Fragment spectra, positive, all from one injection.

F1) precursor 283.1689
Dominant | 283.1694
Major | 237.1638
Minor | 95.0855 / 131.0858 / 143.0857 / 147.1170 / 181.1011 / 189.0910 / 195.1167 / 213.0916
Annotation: The ion is C19H23O2+. It comes off at 4.0 min.
Assigned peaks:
  95.0855 C7H11+
  131.0858 C10H11+
  143.0857 C11H11+
  147.1170 C11H15+
  181.1011 C14H13+
  189.0910 C12H13O2+
  195.1167 C15H15+
  213.0916 C14H13O2+
  237.1638 C18H21+
  283.1694 precursor

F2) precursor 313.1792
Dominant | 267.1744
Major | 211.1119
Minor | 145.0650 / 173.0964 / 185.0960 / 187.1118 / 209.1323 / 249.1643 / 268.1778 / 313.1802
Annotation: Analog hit: 7-hydroxy-1,4a-dimethyl-9-oxo-7-propan-2-yl-2,3,4,4b,5,6,10,10a-octahydrophenanthrene-1-carboxylic acid | CC(C)C1(O)C=C2C(=O)CC3C(C)(C(=O)O)CCCC3(C)C2CC1 | [M+H-H2O]+ | delta -4.0313 | -H4. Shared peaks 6, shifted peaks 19. Ion formula C20H25O3+. The formula is firmer than the structure. It comes off at 4.0 min.
Assigned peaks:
  145.0650 C10H9O+
  185.0960 C13H13O+
  209.1323 C16H17+
  211.1119 C15H15O+
  249.1643 C19H21+
  267.1744 C19H23O+
  313.1802 precursor

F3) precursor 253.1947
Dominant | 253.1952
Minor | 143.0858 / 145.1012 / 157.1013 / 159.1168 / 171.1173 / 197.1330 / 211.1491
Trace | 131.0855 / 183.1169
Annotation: The ion is C19H25+. It comes off at 4.0 min.
Assigned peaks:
  131.0855 C10H11+
  143.0858 C11H11+
  145.1012 C11H13+
  157.1013 C12H13+
  159.1168 C12H15+
  171.1173 C13H15+
  183.1169 C14H15+
  197.1330 C15H17+
  211.1491 C16H19+
  253.1952 precursor
Chance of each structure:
  Dehydroepiandrosterone, CC12CCC3C(CC=C4CC(O)CCC43C)C1CCC2=O as [M+H-2H2O]+ 0.23
  Cc1ccc2c(c1)C(O)CC1C2CCC2(C)CCCC12 as [M+H-H2O]+ 0.03
  not listed 0.74

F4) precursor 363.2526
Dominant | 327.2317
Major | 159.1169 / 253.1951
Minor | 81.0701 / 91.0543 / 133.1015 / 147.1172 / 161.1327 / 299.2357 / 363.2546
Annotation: C22H35O4+; most likely C22H34O4 as [M+H]+. No structure assigned. It comes off at 4.0 min.
Assigned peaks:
  81.0701 C6H9+
  91.0543 C7H7+
  133.1015 C10H13+
  147.1172 C11H15+
  159.1169 C12H15+
  161.1327 C12H17+
  253.1951 C19H25+
  327.2317 C22H31O2+
  363.2546 precursor
Chance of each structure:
  Dinorhyocholic acid, CC(C(=O)O)C1CCC2C3C(O)C(O)C4CC(O)CCC4(C)C3CCC12C as [M+H-H2O]+ 0.12
  CC1C(=O)OC2CC3C4CCC5CC(O)C(O)CC5(C)C4CCC3(C)C21 as [M+H]+ 0.09
  CC(C(=O)O)C1CCC2C3CCC4CC(O)CCC4(C)C3C(=O)CC12C as [M+H]+ 0.08
  Dinoravicholic acid, CC(C(=O)O)C1C(O)CC2C3C(O)CC4CC(O)CCC4(C)C3CCC21C as [M+H-H2O]+ 0.07
  not listed 0.64

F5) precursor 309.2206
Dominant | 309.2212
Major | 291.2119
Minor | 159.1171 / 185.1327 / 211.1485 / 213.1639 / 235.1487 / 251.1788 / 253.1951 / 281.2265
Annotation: The ion is C22H29O+. It comes off at 4.0 min.
Assigned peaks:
  159.1171 C12H15+
  185.1327 C14H17+
  211.1485 C16H19+
  213.1639 C16H21+
  235.1487 C18H19+
  251.1788 C19H23+
  253.1951 C19H25+
  281.2265 C21H29+
  291.2119 C22H27+
  309.2212 precursor

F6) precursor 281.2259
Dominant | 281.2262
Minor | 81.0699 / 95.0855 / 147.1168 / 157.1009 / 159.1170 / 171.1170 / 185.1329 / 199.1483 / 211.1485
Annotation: The ion is C21H29+. It comes off at 4.0 min.
Assigned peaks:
  81.0699 C6H9+
  95.0855 C7H11+
  147.1168 C11H15+
  157.1009 C12H13+
  159.1170 C12H15+
  171.1170 C13H15+
  185.1329 C14H17+
  199.1483 C15H19+
  211.1485 C16H19+
  281.2262 precursor

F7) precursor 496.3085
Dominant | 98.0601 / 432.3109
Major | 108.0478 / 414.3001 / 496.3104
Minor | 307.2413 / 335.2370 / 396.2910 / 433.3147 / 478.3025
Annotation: C27H46NO5S+; most likely C27H45NO5S as [M+H]+. No structure assigned. It comes off at 4.0 min.
Assigned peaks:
  98.0601 C5H8NO+
  108.0478 C3H10NOS+
  335.2370 C24H31O+
  396.2910 C26H38NO2+
  414.3001 C26H40NO3+
  432.3109 C26H42NO4+
  496.3104 precursor
Chance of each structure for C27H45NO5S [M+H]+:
  CC(CCC(=O)NCCS(C)=O)C1CCC2C3C(O)CC4CC(O)CCC4(C)C3CC(=O)C12C (in silico) 0.14
  not listed 0.86

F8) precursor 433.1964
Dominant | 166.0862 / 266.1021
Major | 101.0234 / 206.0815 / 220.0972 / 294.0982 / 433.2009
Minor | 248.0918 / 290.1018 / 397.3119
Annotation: The ion is C22H29N2O7+. It comes off at 4.1 min.
Assigned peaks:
  101.0234 C4H5O3+
  166.0862 C9H12NO2+
  206.0815 C11H12NO3+
  220.0972 C12H14NO3+
  248.0918 C13H14NO4+
  266.1021 C13H16NO5+
  290.1018 C15H16NO5+
  294.0982 C14H16NO6+
  433.2009 precursor

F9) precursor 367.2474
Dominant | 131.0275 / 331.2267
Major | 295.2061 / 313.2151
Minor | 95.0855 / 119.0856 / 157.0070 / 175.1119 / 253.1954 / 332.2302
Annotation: C21H35O5+; most likely C21H34O5 as [M+H]+. No structure assigned. It comes off at 4.1 min.
Assigned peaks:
  95.0855 C7H11+
  119.0856 C9H11+
  175.1119 C12H15O+
  253.1954 C19H25+
  295.2061 C21H27O+
  331.2267 C21H31O3+
Chance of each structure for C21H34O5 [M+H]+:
  Cortolone, CC12CCC(O)CC1CCC1C2C(=O)CC2(C)C1CCC2(O)C(O)CO 0.24
  CC12CC(=O)C3C(CCC4C(O)C(O)CCC43C)C1CCC2C(O)CO (in silico) 0.03
  not listed 0.73

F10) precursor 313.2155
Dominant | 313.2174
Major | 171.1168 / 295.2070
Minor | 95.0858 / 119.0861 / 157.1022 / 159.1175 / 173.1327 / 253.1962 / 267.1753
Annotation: The ion is C21H29O2+. It comes off at 4.1 min.
Assigned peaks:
  95.0858 C7H11+
  119.0861 C9H11+
  157.1022 C12H13+
  159.1175 C12H15+
  171.1168 C13H15+
  173.1327 C13H17+
  253.1962 C19H25+
  267.1753 C19H23O+
  295.2070 C21H27O+
  313.2174 precursor

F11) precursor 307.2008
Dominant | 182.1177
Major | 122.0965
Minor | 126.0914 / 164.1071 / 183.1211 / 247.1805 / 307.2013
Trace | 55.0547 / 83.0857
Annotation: Ion formula probably C17H27N2O3+. It comes off at 4.1 min.
Assigned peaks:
  83.0857 C6H11+
  122.0965 C8H12N+
  126.0914 C7H12NO+
  164.1071 C10H14NO+
  182.1177 C10H16NO2+
  247.1805 C15H23N2O+
  307.2013 precursor

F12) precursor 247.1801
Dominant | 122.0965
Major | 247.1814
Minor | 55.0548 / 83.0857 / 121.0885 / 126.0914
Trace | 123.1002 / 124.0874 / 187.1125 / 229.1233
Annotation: The ion is C15H23N2O+. It comes off at 4.1 min.
Assigned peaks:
  55.0548 C4H7+
  83.0857 C6H11+
  122.0965 C8H12N+
  126.0914 C7H12NO+
  247.1814 precursor

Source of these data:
Sample origin: Rattus norvegicus
Acquired on: Q Exactive
Preparation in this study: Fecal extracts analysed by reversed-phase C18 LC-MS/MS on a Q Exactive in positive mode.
Sample: treatment: control diet; material: feces; setting: normal light-dark cycle
Study: ONR Primary - Rat - fecal
Tags: ONR, Stool, metabolomics, sleep, GNPS
